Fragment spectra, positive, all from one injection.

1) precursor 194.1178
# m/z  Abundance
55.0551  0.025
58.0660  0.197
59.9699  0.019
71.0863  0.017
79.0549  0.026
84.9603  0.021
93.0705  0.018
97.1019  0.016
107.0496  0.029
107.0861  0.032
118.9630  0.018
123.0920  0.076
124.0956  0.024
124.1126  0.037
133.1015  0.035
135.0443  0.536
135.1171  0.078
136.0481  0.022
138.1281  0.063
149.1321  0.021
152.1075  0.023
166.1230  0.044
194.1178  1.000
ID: Composition C11H16NO2+; not identified further. Confidence 1.00. Elutes at 2.7 min.
Possible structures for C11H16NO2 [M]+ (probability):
(4-carboxyphenyl)methyl-trimethylazanium, C[N+](C)(C)Cc1ccc(C(=O)O)cc1 30%
something else 70%
Peak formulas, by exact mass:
55.0551: C4H7+
58.0660: C3H8N+
79.0549: C6H7+
107.0496: C7H7O+ loss of C4H9NO
107.0861: C8H11+ loss of C3H5NO2
124.1126: C8H14N+ loss of C3H2O2
133.1015: C10H13+ loss of CH3NO2
135.0443: C8H7O2+ loss of C3H9N
135.1171: C10H15+ loss of CHNO2
138.1281: C9H16N+ loss of C2O2
152.1075: C9H14NO+ loss of C2H2O
166.1230: C10H16NO+ loss of CO
194.1178: precursor

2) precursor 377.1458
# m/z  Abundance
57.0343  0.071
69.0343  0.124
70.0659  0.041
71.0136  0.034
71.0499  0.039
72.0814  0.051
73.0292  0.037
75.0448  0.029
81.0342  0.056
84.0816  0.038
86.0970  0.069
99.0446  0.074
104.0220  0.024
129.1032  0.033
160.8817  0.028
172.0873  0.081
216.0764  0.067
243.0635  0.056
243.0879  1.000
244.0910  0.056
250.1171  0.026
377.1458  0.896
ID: Putatively Riboflavin (C17H20N4O6, [M+H]+): n1c2c(O)nc(=O)nc-2n(CC(O)C(O)C(O)CO)c2cc(C)c(C)cc12. Belongs to Organoheterocyclic compounds > Pteridines and derivatives. Elutes at 2.5 min.
Peak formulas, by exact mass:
57.0343: C3H5O+
69.0343: C4H5O+
71.0136: C3H3O2+
71.0499: C4H7O+
73.0292: C3H5O2+
75.0448: C3H7O2+
81.0342: C5H5O+
99.0446: C5H7O2+
172.0873: C10H10N3+
216.0764: C11H10N3O2+
377.1458: precursor

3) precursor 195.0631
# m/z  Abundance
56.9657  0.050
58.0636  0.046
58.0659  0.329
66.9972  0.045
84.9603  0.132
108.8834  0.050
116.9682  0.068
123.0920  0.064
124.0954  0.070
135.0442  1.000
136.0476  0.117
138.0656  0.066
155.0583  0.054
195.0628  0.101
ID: Not annotated. Elutes at 2.2 min.

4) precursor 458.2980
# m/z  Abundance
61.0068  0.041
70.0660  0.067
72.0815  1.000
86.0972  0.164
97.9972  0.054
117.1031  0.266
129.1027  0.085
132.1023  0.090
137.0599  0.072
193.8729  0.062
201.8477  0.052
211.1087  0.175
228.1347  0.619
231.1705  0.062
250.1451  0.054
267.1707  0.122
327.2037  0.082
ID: C21H40N5O6+; most likely C21H39N5O6 as [M+H]+. No structure assigned. Confidence 0.97. Elutes at 2.7 min.
Possible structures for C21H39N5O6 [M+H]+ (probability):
CC(C)CC(NC(=O)C(NC(=O)C(CCC(N)=O)NC(=O)C(N)C(C)C)C(C)C)C(=O)O (in silico) 7%
CCC(C)C(NC(=O)C(NC(=O)C(CCC(N)=O)NC(=O)C(N)C(C)C)C(C)C)C(=O)O (in silico) 3%
something else 90%
Peak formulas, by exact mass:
70.0660: C4H8N+
72.0815: C4H10N+
86.0972: C5H12N+
117.1031: C5H13N2O+
129.1027: C6H13N2O+
132.1023: C6H14NO2+
137.0599: C8H9O2+
211.1087: C10H15N2O3+
228.1347: C10H18N3O3+
231.1705: C11H23N2O3+
250.1451: C14H20NO3+
267.1707: C14H23N2O3+
327.2037: C15H27N4O4+

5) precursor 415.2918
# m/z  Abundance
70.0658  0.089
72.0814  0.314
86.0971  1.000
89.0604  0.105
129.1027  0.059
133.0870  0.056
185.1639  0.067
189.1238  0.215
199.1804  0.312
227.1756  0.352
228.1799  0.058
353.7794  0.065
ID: C20H39N4O5+; most likely C20H38N4O5 as [M+H]+. No structure assigned. Confidence 0.95. Elutes at 2.7 min.
Peak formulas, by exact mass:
70.0658: C4H8N+
72.0814: C4H10N+
86.0971: C5H12N+
129.1027: C6H13N2O+
189.1238: C8H17N2O3+
199.1804: C11H23N2O+
227.1756: C12H23N2O2+

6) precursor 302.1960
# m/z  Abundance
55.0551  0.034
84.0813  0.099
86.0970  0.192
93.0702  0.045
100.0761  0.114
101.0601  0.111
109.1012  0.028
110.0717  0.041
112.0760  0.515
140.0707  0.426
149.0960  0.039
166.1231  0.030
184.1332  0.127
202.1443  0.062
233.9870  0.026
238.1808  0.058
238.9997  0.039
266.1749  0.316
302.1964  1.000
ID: C15H28NO5+; most likely C15H27NO5 as [M+H]+. No structure assigned. Confidence 0.91. Elutes at 2.6 min.
Peak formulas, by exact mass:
55.0551: C4H7+
84.0813: C5H10N+
86.0970: C5H12N+
93.0702: C7H9+
100.0761: C5H10NO+
101.0601: C5H9O2+
109.1012: C8H13+
112.0760: C6H10NO+
140.0707: C7H10NO2+
149.0960: C10H13O+
166.1231: C10H16NO+
184.1332: C10H18NO2+
202.1443: C10H20NO3+
238.1808: C14H24NO2+ loss of CH2O2 + H2O
266.1749: C15H24NO3+ loss of 2 H2O
302.1964: precursor

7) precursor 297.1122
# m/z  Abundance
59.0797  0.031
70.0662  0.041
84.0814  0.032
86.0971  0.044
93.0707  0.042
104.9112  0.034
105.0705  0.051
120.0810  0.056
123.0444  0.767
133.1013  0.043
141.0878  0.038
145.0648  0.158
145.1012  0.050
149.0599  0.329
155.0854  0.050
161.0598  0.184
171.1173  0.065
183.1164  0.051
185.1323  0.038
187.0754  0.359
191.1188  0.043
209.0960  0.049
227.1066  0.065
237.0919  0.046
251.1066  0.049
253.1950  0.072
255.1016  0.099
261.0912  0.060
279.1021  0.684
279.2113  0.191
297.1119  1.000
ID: Composition C18H17O4+; not identified further. Confidence 1.00. Elutes at 2.7 min.
Peak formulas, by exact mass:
93.0707: C7H9+
105.0705: C8H9+
123.0444: C7H7O2+
133.1013: C10H13+
145.0648: C10H9O+
145.1012: C11H13+
149.0599: C9H9O2+
155.0854: C12H11+
161.0598: C10H9O2+
183.1164: C14H15+
187.0754: C12H11O2+
209.0960: C15H13O+ loss of C3H4O3
227.1066: C15H15O2+ loss of C3H2O2
237.0919: C16H13O2+ loss of C2H4O2
251.1066: C17H15O2+ loss of CH2O2
255.1016: C16H15O3+ loss of C2H2O
261.0912: C18H13O2+ loss of 2 H2O
279.1021: C18H15O3+ loss of H2O
297.1119: precursor

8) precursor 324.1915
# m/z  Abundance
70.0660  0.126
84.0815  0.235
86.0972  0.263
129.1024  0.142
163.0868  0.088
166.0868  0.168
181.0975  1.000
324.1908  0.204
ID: Ion formula probably C16H26N3O4+. Another ion of the same compound would help confirm this. Confidence 0.59. Elutes at 2.7 min.
Peak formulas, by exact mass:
70.0660: C4H8N+
84.0815: C5H10N+
86.0972: C5H12N+
129.1024: C6H13N2O+
163.0868: C9H11N2O+
166.0868: C9H12NO2+
181.0975: C9H13N2O2+
324.1908: precursor

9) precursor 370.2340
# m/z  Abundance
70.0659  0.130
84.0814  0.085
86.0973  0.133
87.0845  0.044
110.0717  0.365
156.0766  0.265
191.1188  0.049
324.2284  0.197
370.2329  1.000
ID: Ion formula probably C18H32N3O5+. Confidence 0.84. Elutes at 2.6 min.
Peak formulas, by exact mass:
70.0659: C4H8N+
84.0814: C5H10N+
86.0973: C5H12N+
110.0717: C5H8N3+
156.0766: C6H10N3O2+
191.1188: C11H15N2O+
324.2284: C17H30N3O3+ loss of CH2O2
370.2329: precursor

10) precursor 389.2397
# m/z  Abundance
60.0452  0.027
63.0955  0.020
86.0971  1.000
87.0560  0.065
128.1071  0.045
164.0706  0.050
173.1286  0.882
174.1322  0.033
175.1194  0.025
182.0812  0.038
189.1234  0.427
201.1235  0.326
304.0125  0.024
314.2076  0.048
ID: C17H33N4O6+; most likely C17H32N4O6 as [M+H]+. No structure assigned. Likely class: Polypeptides. Confidence 0.98. Elutes at 2.5 min.
Possible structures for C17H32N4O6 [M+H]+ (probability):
CC(C)CC(NC(=O)C(N)CO)C(=O)NC(CC(C)C)C(=O)NCC(=O)O (in silico) 12%
CCC(C)C(NC(=O)C(N)CO)C(=O)NC(CC(C)C)C(=O)NCC(=O)O (in silico) 3%
something else 85%
Peak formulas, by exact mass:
86.0971: C5H12N+
87.0560: C3H7N2O+
128.1071: C7H14NO+
164.0706: C9H10NO2+
173.1286: C8H17N2O2+
189.1234: C8H17N2O3+
201.1235: C9H17N2O3+
314.2076: C15H28N3O4+ loss of C2H5NO2

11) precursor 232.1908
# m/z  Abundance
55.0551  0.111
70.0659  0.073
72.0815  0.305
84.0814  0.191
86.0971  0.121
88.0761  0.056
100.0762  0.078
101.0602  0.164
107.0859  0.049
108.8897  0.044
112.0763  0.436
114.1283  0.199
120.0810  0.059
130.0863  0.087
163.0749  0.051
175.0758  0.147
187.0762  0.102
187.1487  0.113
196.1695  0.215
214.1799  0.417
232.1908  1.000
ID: C12H26NO3+; most likely C12H25NO3 as [M+H]+. No structure assigned. Confidence 0.97. Elutes at 2.7 min.
Peak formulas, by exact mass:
55.0551: C4H7+
70.0659: C4H8N+
72.0815: C4H10N+
84.0814: C5H10N+
86.0971: C5H12N+
88.0761: C4H10NO+
100.0762: C5H10NO+
101.0602: C5H9O2+
107.0859: C8H11+
112.0763: C6H10NO+
114.1283: C7H16N+
120.0810: C8H10N+
130.0863: C6H12NO2+
196.1695: C12H22NO+ loss of 2 H2O
214.1799: C12H24NO2+ loss of H2O
232.1908: precursor

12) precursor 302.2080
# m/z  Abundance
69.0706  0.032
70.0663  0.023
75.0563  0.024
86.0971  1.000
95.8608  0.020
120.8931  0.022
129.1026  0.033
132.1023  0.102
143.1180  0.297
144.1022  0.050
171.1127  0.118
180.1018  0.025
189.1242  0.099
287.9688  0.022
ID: C14H28N3O4+; most likely C14H27N3O4 as [M+H]+. No structure assigned. Confidence 0.97. Elutes at 2.7 min.
Possible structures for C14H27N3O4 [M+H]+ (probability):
Gly-Ile-Ile, CCC(C)C(NC(=O)C(NC(=O)CN)C(C)CC)C(=O)O 17%
Gly-Leu-Ile, CCC(C)C(NC(=O)C(CC(C)C)NC(=O)CN)C(=O)O 5%
Gly-Ile-Leu, CCC(C)C(NC(=O)CN)C(=O)NC(CC(C)C)C(=O)O 4%
something else 74%
Peak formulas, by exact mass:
86.0971: C5H12N+
132.1023: C6H14NO2+
143.1180: C7H15N2O+
144.1022: C7H14NO2+
171.1127: C8H15N2O2+
189.1242: C8H17N2O3+

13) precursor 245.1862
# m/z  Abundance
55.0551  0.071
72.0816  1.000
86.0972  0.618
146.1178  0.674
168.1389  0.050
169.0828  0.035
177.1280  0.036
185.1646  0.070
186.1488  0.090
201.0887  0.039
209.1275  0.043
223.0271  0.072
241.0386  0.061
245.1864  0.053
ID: C12H25N2O3+; most likely C12H24N2O3 as [M+H]+. No structure assigned. Likely class: Carboxylic acids and derivatives. Confidence 0.98. Elutes at 2.7 min.
Peak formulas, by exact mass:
55.0551: C4H7+
72.0816: C4H10N+
86.0972: C5H12N+
146.1178: C7H16NO2+ loss of C5H9NO
168.1389: C10H18NO+ loss of C2H7NO2
185.1646: C10H21N2O+ loss of C2H4O2
186.1488: C10H20NO2+ loss of C2H5NO
245.1864: precursor

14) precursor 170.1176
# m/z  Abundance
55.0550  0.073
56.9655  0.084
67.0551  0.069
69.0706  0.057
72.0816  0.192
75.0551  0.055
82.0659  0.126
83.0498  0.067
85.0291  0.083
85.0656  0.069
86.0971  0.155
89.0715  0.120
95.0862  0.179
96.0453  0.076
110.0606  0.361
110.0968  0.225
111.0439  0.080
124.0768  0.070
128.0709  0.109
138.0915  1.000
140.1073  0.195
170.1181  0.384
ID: Composition C9H16NO2+; not identified further. Confidence 0.99. Elutes at 2.6 min.
Peak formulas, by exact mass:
55.0550: C4H7+
67.0551: C5H7+
69.0706: C5H9+
72.0816: C4H10N+ loss of C5H6O2
82.0659: C5H8N+ loss of C4H8O2
83.0498: C5H7O+ loss of C4H9NO
85.0291: C4H5O2+ loss of C5H11N
85.0656: C5H9O+ loss of C4H7NO
86.0971: C5H12N+ loss of C4H4O2
95.0862: C7H11+ loss of C2H5NO2
96.0453: C5H6NO+ loss of C4H10O
110.0606: C6H8NO+ loss of C3H8O
110.0968: C7H12N+ loss of C2H4O2
111.0439: C6H7O2+ loss of C3H9N
124.0768: C7H10NO+ loss of C2H6O
128.0709: C6H10NO2+ loss of C3H6
138.0915: C8H12NO+ loss of CH4O
140.1073: C8H14NO+ loss of CH2O
170.1181: precursor

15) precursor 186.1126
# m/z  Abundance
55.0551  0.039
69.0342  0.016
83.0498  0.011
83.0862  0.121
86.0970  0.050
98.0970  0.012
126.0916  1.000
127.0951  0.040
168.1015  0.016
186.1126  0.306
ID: Composition C9H16NO3+; not identified further. Confidence 0.99. Elutes at 2.6 min.
Peak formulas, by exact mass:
83.0862: C6H11+
86.0970: C5H12N+
126.0916: C7H12NO+ loss of C2H4O2
186.1126: precursor

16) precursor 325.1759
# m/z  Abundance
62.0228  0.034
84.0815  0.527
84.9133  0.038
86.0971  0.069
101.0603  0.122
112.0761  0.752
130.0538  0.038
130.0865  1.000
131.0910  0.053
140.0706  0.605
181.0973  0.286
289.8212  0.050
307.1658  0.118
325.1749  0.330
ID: Ion formula probably C16H25N2O5+. Confidence 0.63. Elutes at 2.4 min.
Peak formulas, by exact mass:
84.0815: C5H10N+
86.0971: C5H12N+
101.0603: C5H9O2+
112.0761: C6H10NO+
130.0865: C6H12NO2+
140.0706: C7H10NO2+
181.0973: C9H13N2O2+
307.1658: C16H23N2O4+ loss of H2O
325.1749: precursor

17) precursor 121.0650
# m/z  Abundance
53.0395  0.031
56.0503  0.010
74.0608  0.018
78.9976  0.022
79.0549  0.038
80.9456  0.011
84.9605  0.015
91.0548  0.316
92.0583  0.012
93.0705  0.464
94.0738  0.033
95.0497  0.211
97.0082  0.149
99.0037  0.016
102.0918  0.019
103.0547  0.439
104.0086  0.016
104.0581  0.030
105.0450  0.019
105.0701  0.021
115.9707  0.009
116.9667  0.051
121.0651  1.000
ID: Composition C8H9O+; not identified further. Confidence 1.00. Elutes at 2.6 min.
Peak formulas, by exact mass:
53.0395: C4H5+ loss of C4H4O
79.0549: C6H7+ loss of C2H2O
91.0548: C7H7+ loss of CH2O
93.0705: C7H9+ loss of CO
95.0497: C6H7O+ loss of C2H2
103.0547: C8H7+ loss of H2O
121.0651: precursor

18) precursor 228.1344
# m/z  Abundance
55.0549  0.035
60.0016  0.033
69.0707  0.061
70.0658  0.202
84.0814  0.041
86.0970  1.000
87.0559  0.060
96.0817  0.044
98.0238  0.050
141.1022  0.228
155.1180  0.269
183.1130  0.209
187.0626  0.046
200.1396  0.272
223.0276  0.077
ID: Ion formula probably C10H18N3O3+. Another ion of the same compound would help confirm this. Confidence 0.75. Elutes at 2.6 min.
Peak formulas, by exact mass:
69.0707: C5H9+
70.0658: C4H8N+
84.0814: C5H10N+
86.0970: C5H12N+
87.0559: C3H7N2O+
96.0817: C6H10N+
98.0238: C4H4NO2+
141.1022: C7H13N2O+ loss of C3H5NO2
155.1180: C8H15N2O+ loss of C2H3NO2
183.1130: C9H15N2O2+ loss of CH3NO
200.1396: C9H18N3O2+ loss of CO

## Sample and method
Source: Rattus norvegicus
Mass spectrometer: Q Exactive
Latitude and longitude as deposited: 42.06 N, 87.67 W
Extract: methanol-water methanol-water (1:1)
Sleep: ad libitum
Material: feces
Method: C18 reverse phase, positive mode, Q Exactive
Strain: Sprague Dawley
Time: time point 3
Treatment: control diet
Title: ONR Primary - Stool and Plasma
